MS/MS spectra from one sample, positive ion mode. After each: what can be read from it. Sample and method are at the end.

add_spectrum(title="F1", precursor=178.1086, precursor_charge="1+", ions={83.061: (9, "C4H7N2+ (loss of C4H5N3)"), 95.061: (41, "C5H7N2+ (loss of C3H5N3)"), 96.056: (12, "C4H6N3+ (loss of C4H6N2)"), 97.076: (20, "C5H9N2+ (loss of C3H3N3)"), 109.076: (18, "C6H9N2+ (loss of C2H3N3)"), 110.072: (50, "C5H8N3+ (loss of C3H4N2)"), 111.080: 8, 111.092: (15, "C6H11N2+ (loss of C2HN3)"), 112.087: (19, "C5H10N3+ (loss of C3H2N2)"), 120.056: (13, "C6H6N3+ (loss of C2H6N2)"), 121.076: (11, "C7H9N2+ (loss of CH3N3)"), 122.071: (14, "C6H8N3+ (loss of C2H4N2)"), 124.087: (8, "C6H10N3+ (loss of C2H2N2)"), 134.071: (12, "C7H8N3+ (loss of CH4N2)"), 136.087: (74, "C7H10N3+ (loss of CH2N2)"), 137.082: (100, "C6H9N4+ (loss of C2H3N)"), 137.107: 9, 138.102: (27, "C7H12N3+ (loss of CN2)"), 151.097: (9, "C7H11N4+ (loss of HCN)"), 161.082: (18, "C8H9N4+ (loss of NH3)"), 162.102: 22, 178.108: (59, "precursor")})
Result: The ion is C8H12N5+. RT 10.6 min.

add_spectrum(title="F2", precursor=177.1134, precursor_charge="1+", ions={82.053: 14, 94.053: 12, 95.061: (52, "C5H7N2+ (loss of C4H6N2)"), 96.056: (13, "C4H6N3+ (loss of C5H7N)"), 97.076: (17, "C5H9N2+ (loss of C4H4N2)"), 109.076: (24, "C6H9N2+ (loss of C3H4N2)"), 110.072: (55, "C5H8N3+ (loss of C4H5N)"), 111.092: (11, "C6H11N2+ (loss of C3H2N2)"), 112.087: (11, "C5H10N3+ (loss of C4H3N)"), 120.056: (14, "C6H6N3+ (loss of C3H7N)"), 122.071: (20, "C6H8N3+ (loss of C3H5N)"), 134.071: (50, "C7H8N3+ (loss of C2H5N)"), 135.067: (16, "C6H7N4+ (loss of C3H6)"), 135.079: 57, 136.087: (100, "C7H10N3+ (loss of C2H3N)"), 137.082: (96, "C6H9N4+ (loss of C3H4)"), 137.094: 16, 150.102: (14, "C8H12N3+ (loss of HCN)"), 160.087: (14, "C9H10N3+ (loss of NH3)"), 161.082: (25, "C8H9N4+ (loss of CH4)"), 162.102: 11, 177.113: (78, "precursor")})
Result: The ion is C9H13N4+. RT 10.6 min.

add_spectrum(title="F3", precursor=167.1288, precursor_charge="1+", ions={83.061: 3, 84.081: 3, 85.077: 3, 97.076: (5, "C5H9N2+ (loss of C3H6N2)"), 98.072: 4, 109.076: (13, "C6H9N2+ (loss of C2H6N2)"), 110.072: (4, "C5H8N3+ (loss of C3H7N)"), 110.085: 4, 111.092: (8, "C6H11N2+ (loss of C2H4N2)"), 112.087: (4, "C5H10N3+ (loss of C3H5N)"), 122.071: (7, "C6H8N3+ (loss of C2H7N)"), 123.092: 4, 124.087: (8, "C6H10N3+ (loss of C2H5N)"), 125.082: (100, "C5H9N4+ (loss of C3H6)"), 125.107: 4, 126.086: 6, 126.103: (6, "C6H12N3+ (loss of C2H3N)"), 150.102: (20, "C8H12N3+ (loss of NH3)"), 167.129: (16, "precursor")})
Result: Likely formula C8H14N4 ([M+H]+, ion C8H15N4+). RT 10.6 min.

add_spectrum(title="F4", precursor=151.0979, precursor_charge="1+", ions={82.066: (6, "C5H8N+ (loss of C2H3N3)"), 83.061: (14, "C4H7N2+ (loss of C3H4N2)"), 84.056: (6, "C3H6N3+ (loss of C4H5N)"), 85.077: (5, "C4H9N2+ (loss of C3H2N2)"), 88.005: 4, 93.045: (5, "C5H5N2+ (loss of C2H6N2)"), 94.066: (4, "C6H8N+ (loss of CH3N3)"), 95.061: (12, "C5H7N2+ (loss of C2H4N2)"), 96.056: 3, 97.076: (10, "C5H9N2+ (loss of C2H2N2)"), 107.061: (6, "C6H7N2+ (loss of CH4N2)"), 109.076: (23, "C6H9N2+ (loss of CH2N2)"), 110.072: (69, "C5H8N3+ (loss of C2H3N)"), 111.079: 100, 111.091: (16, "C6H11N2+ (loss of CN2)"), 112.088: (23, "C5H10N3+ (loss of C2HN)"), 122.071: (6, "C6H8N3+ (loss of CH3N)"), 124.087: (23, "C6H10N3+ (loss of HCN)"), 134.071: (15, "C7H8N3+ (loss of NH3)"), 135.091: 8, 136.087: 10, 151.098: (85, "precursor")})
Result: The ion is C7H11N4+. RT 10.6 min.

add_spectrum(title="F5", precursor=298.3465, precursor_charge="1+", ions={102.128: (2, "C6H16N+ (loss of C14H28)"), 186.221: (24, "C12H28N+ (loss of C8H16)"), 187.225: 4, 214.253: 1, 298.346: (100, "precursor")})
Result: The ion is C20H44N+. Class: Organonitrogen compounds. RT 10.7 min.

add_spectrum(title="F6", precursor=163.0977, precursor_charge="1+", ions={81.045: (26, "C4H5N2+ (loss of C4H6N2)"), 82.053: 16, 83.061: (12, "C4H7N2+ (loss of C4H4N2)"), 95.061: (22, "C5H7N2+ (loss of C3H4N2)"), 97.076: (14, "C5H9N2+ (loss of C3H2N2)"), 98.072: (5, "C4H8N3+ (loss of C4H3N)"), 107.061: (8, "C6H7N2+ (loss of C2H4N2)"), 109.076: (8, "C6H9N2+ (loss of C2H2N2)"), 110.072: (7, "C5H8N3+ (loss of C3H3N)"), 113.964: 10, 120.056: (7, "C6H6N3+ (loss of C2H5N)"), 121.076: (15, "C7H9N2+ (loss of CH2N2)"), 122.071: (73, "C6H8N3+ (loss of C2H3N)"), 123.067: (7, "C5H7N4+ (loss of C3H4)"), 123.079: 23, 123.092: (8, "C7H11N2+ (loss of CN2)"), 124.087: (12, "C6H10N3+ (loss of C2HN)"), 136.087: (37, "C7H10N3+ (loss of HCN)"), 140.082: 5, 146.071: (12, "C8H8N3+ (loss of NH3)"), 148.087: 11, 163.098: (100, "precursor")})
Result: The ion is C8H11N4+. RT 10.7 min.

add_spectrum(title="F7", precursor=228.2688, precursor_charge="1+", ions={106.040: 1, 110.071: 3, 116.144: (28, "C7H18N+ (loss of C8H16)"), 117.147: 2, 120.056: 1, 122.072: 1, 134.071: 1, 146.071: 2, 147.066: 4, 147.079: 1, 148.087: 1, 149.082: 2, 161.082: 2, 187.098: 4, 188.093: 4, 188.106: 4, 189.099: 1, 202.109: 2, 212.093: 1, 228.268: (100, "precursor")})
Result: The ion is C15H34N+. Class: Organonitrogen compounds. RT 10.7 min.

add_spectrum(title="F8", precursor=178.1087, precursor_charge="1+", ions={83.061: (10, "C4H7N2+ (loss of C4H5N3)"), 95.061: (45, "C5H7N2+ (loss of C3H5N3)"), 96.056: (13, "C4H6N3+ (loss of C4H6N2)"), 97.076: (21, "C5H9N2+ (loss of C3H3N3)"), 109.076: (21, "C6H9N2+ (loss of C2H3N3)"), 110.072: (48, "C5H8N3+ (loss of C3H4N2)"), 111.080: 10, 111.092: (14, "C6H11N2+ (loss of C2HN3)"), 112.087: (19, "C5H10N3+ (loss of C3H2N2)"), 120.056: (13, "C6H6N3+ (loss of C2H6N2)"), 121.076: (11, "C7H9N2+ (loss of CH3N3)"), 122.071: (16, "C6H8N3+ (loss of C2H4N2)"), 134.071: (13, "C7H8N3+ (loss of CH4N2)"), 136.087: (76, "C7H10N3+ (loss of CH2N2)"), 137.082: (100, "C6H9N4+ (loss of C2H3N)"), 137.107: 9, 138.102: (28, "C7H12N3+ (loss of CN2)"), 151.097: (8, "C7H11N4+ (loss of HCN)"), 155.975: 8, 161.082: (19, "C8H9N4+ (loss of NH3)"), 162.102: 23, 178.108: (56, "precursor")})
Result: The ion is C8H12N5+. RT 10.7 min.

add_spectrum(title="F9", precursor=151.0978, precursor_charge="1+", ions={82.066: (6, "C5H8N+ (loss of C2H3N3)"), 83.061: (13, "C4H7N2+ (loss of C3H4N2)"), 84.056: (6, "C3H6N3+ (loss of C4H5N)"), 85.076: (6, "C4H9N2+ (loss of C3H2N2)"), 93.045: (5, "C5H5N2+ (loss of C2H6N2)"), 94.066: (4, "C6H8N+ (loss of CH3N3)"), 95.061: (11, "C5H7N2+ (loss of C2H4N2)"), 96.056: 3, 97.076: (9, "C5H9N2+ (loss of C2H2N2)"), 107.061: (6, "C6H7N2+ (loss of CH4N2)"), 109.076: (23, "C6H9N2+ (loss of CH2N2)"), 110.072: (68, "C5H8N3+ (loss of C2H3N)"), 111.079: 100, 111.091: (17, "C6H11N2+ (loss of CN2)"), 112.088: (23, "C5H10N3+ (loss of C2HN)"), 122.071: (6, "C6H8N3+ (loss of CH3N)"), 123.092: 3, 124.087: (22, "C6H10N3+ (loss of HCN)"), 134.071: (15, "C7H8N3+ (loss of NH3)"), 135.091: 8, 136.087: 11, 151.098: (85, "precursor")})
Result: The ion is C7H11N4+. RT 10.7 min.

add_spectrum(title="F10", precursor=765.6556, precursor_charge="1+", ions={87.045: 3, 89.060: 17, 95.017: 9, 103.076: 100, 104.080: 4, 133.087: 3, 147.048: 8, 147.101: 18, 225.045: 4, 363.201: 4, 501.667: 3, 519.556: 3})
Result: Unassigned. RT 10.7 min.

add_spectrum(title="F11", precursor=167.1287, precursor_charge="1+", ions={81.045: 3, 82.066: 3, 83.061: (4, "C4H7N2+ (loss of C4H8N2)"), 84.081: 4, 85.077: 3, 97.076: (6, "C5H9N2+ (loss of C3H6N2)"), 98.072: (4, "C4H8N3+ (loss of C4H7N)"), 109.076: (15, "C6H9N2+ (loss of C2H6N2)"), 110.072: (4, "C5H8N3+ (loss of C3H7N)"), 110.084: 4, 111.092: (9, "C6H11N2+ (loss of C2H4N2)"), 112.087: (4, "C5H10N3+ (loss of C3H5N)"), 122.071: (9, "C6H8N3+ (loss of C2H7N)"), 123.092: 4, 124.087: (8, "C6H10N3+ (loss of C2H5N)"), 125.082: (100, "C5H9N4+ (loss of C3H6)"), 125.107: (4, "C7H13N2+ (loss of CH2N2)"), 126.086: 6, 126.103: (7, "C6H12N3+ (loss of C2H3N)"), 150.102: (20, "C8H12N3+ (loss of NH3)"), 167.129: (18, "precursor")})
Result: Likely formula C8H14N4 ([M+H]+, ion C8H15N4+). RT 10.7 min.

add_spectrum(title="F12", precursor=190.1088, precursor_charge="1+", ions={80.050: (14, "C5H6N+ (loss of C4H6N4)"), 81.045: (13, "C4H5N2+ (loss of C5H7N3)"), 83.061: (11, "C4H7N2+ (loss of C5H5N3)"), 95.061: (13, "C5H7N2+ (loss of C4H5N3)"), 107.061: (22, "C6H7N2+ (loss of C3H5N3)"), 108.056: (21, "C5H6N3+ (loss of C4H6N2)"), 109.076: (24, "C6H9N2+ (loss of C3H3N3)"), 110.072: (44, "C5H8N3+ (loss of C4H4N2)"), 111.080: 20, 122.071: (30, "C6H8N3+ (loss of C3H4N2)"), 124.087: (19, "C6H10N3+ (loss of C3H2N2)"), 134.071: (14, "C7H8N3+ (loss of C2H4N2)"), 136.087: (14, "C7H10N3+ (loss of C2H2N2)"), 148.087: (43, "C8H10N3+ (loss of CH2N2)"), 149.082: (100, "C7H9N4+ (loss of C2H3N)"), 150.089: 34, 150.102: (22, "C8H12N3+ (loss of CN2)"), 151.098: (21, "C7H11N4+ (loss of C2HN)"), 163.098: (25, "C8H11N4+ (loss of HCN)"), 173.082: (27, "C9H9N4+ (loss of NH3)"), 175.098: 15, 190.109: (78, "precursor")})
Result: The ion is C9H12N5+. RT 10.8 min.

add_spectrum(title="F13", precursor=200.2373, precursor_charge="1+", ions={85.102: (1, "C6H13+ (loss of C7H17N)"), 116.144: (11, "C7H18N+ (loss of C6H12)"), 117.147: 1, 200.237: (100, "precursor")})
Result: The ion is C13H30N+. Class: Organonitrogen compounds. RT 10.8 min.

add_spectrum(title="F14", precursor=298.3466, precursor_charge="1+", ions={102.128: (2, "C6H16N+ (loss of C14H28)"), 186.221: (23, "C12H28N+ (loss of C8H16)"), 187.225: 3, 298.346: (100, "precursor")})
Result: The ion is C20H44N+. Class: Organonitrogen compounds. RT 10.8 min.

add_spectrum(title="F15", precursor=228.2690, precursor_charge="1+", ions={116.144: (28, "C7H18N+ (loss of C8H16)"), 117.147: 3, 228.268: (100, "precursor")})
Result: The ion is C15H34N+. Class: Organonitrogen compounds. RT 10.8 min.

add_spectrum(title="F16", precursor=178.1089, precursor_charge="1+", ions={83.061: (9, "C4H7N2+ (loss of C4H5N3)"), 91.055: 15, 95.061: (41, "C5H7N2+ (loss of C3H5N3)"), 96.056: (13, "C4H6N3+ (loss of C4H6N2)"), 97.076: (22, "C5H9N2+ (loss of C3H3N3)"), 109.076: (17, "C6H9N2+ (loss of C2H3N3)"), 110.072: (45, "C5H8N3+ (loss of C3H4N2)"), 111.092: (15, "C6H11N2+ (loss of C2HN3)"), 112.087: (20, "C5H10N3+ (loss of C3H2N2)"), 119.049: 39, 120.056: (11, "C6H6N3+ (loss of C2H6N2)"), 121.076: (10, "C7H9N2+ (loss of CH3N3)"), 122.071: (14, "C6H8N3+ (loss of C2H4N2)"), 134.071: (11, "C7H8N3+ (loss of CH4N2)"), 135.068: (10, "C6H7N4+ (loss of C2H5N)"), 136.087: (84, "C7H10N3+ (loss of CH2N2)"), 137.082: (100, "C6H9N4+ (loss of C2H3N)"), 137.109: 11, 138.102: (34, "C7H12N3+ (loss of CN2)"), 161.082: (19, "C8H9N4+ (loss of NH3)"), 162.105: 19, 178.110: (51, "precursor")})
Result: The ion is C8H12N5+. RT 10.8 min.

add_spectrum(title="F17", precursor=256.2996, precursor_charge="1+", ions={144.175: (14, "C9H22N+ (loss of C8H16)"), 145.178: 1, 186.221: (1, "C12H28N+ (loss of C5H10)"), 256.299: (100, "precursor")})
Result: The ion is C17H38N+. Class: Organonitrogen compounds. RT 10.8 min.

add_spectrum(title="F18", precursor=192.1250, precursor_charge="1+", ions={83.061: (11, "C4H7N2+ (loss of C5H7N3)"), 97.077: (10, "C5H9N2+ (loss of C4H5N3)"), 109.076: (25, "C6H9N2+ (loss of C3H5N3)"), 110.072: (51, "C5H8N3+ (loss of C4H6N2)"), 111.080: 14, 111.092: (18, "C6H11N2+ (loss of C3H3N3)"), 112.087: (23, "C5H10N3+ (loss of C4H4N2)"), 124.087: (14, "C6H10N3+ (loss of C3H4N2)"), 125.082: (16, "C5H9N4+ (loss of C4H5N)"), 133.066: 11, 133.077: 14, 134.071: (19, "C7H8N3+ (loss of C2H6N2)"), 135.044: 46, 136.087: (20, "C7H10N3+ (loss of C2H4N2)"), 149.082: (48, "C7H9N4+ (loss of C2H5N)"), 150.102: (33, "C8H12N3+ (loss of CH2N2)"), 151.098: (54, "C7H11N4+ (loss of C2H3N)"), 152.107: 10, 153.113: (12, "C7H13N4+ (loss of C2HN)"), 165.116: (12, "C8H13N4+ (loss of HCN)"), 175.098: (16, "C9H11N4+ (loss of NH3)"), 192.124: (100, "precursor")})
Result: The ion is C9H14N5+. RT 10.9 min.

add_spectrum(title="F19", precursor=298.3466, precursor_charge="1+", ions={102.128: (2, "C6H16N+ (loss of C14H28)"), 186.221: (25, "C12H28N+ (loss of C8H16)"), 187.225: 4, 298.346: (100, "precursor")})
Result: The ion is C20H44N+. Class: Organonitrogen compounds. RT 10.9 min.

add_spectrum(title="F20", precursor=228.2690, precursor_charge="1+", ions={116.144: (24, "C7H18N+ (loss of C8H16)"), 116.952: 2, 117.147: 2, 117.961: 1, 118.968: 1, 119.975: 3, 144.177: 1, 163.965: 3, 228.268: (100, "precursor")})
Result: The ion is C15H34N+. Class: Organonitrogen compounds. RT 10.9 min.

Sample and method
Species: Homo sapiens
Mass spectrometer: Q Exactive
Preparation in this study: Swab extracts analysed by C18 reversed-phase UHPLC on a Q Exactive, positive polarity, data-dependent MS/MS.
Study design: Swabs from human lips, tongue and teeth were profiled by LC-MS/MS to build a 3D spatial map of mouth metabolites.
Method: C18 RP-UHPLC, Q Exactive, positive mode
Material: mouth swab
Dataset: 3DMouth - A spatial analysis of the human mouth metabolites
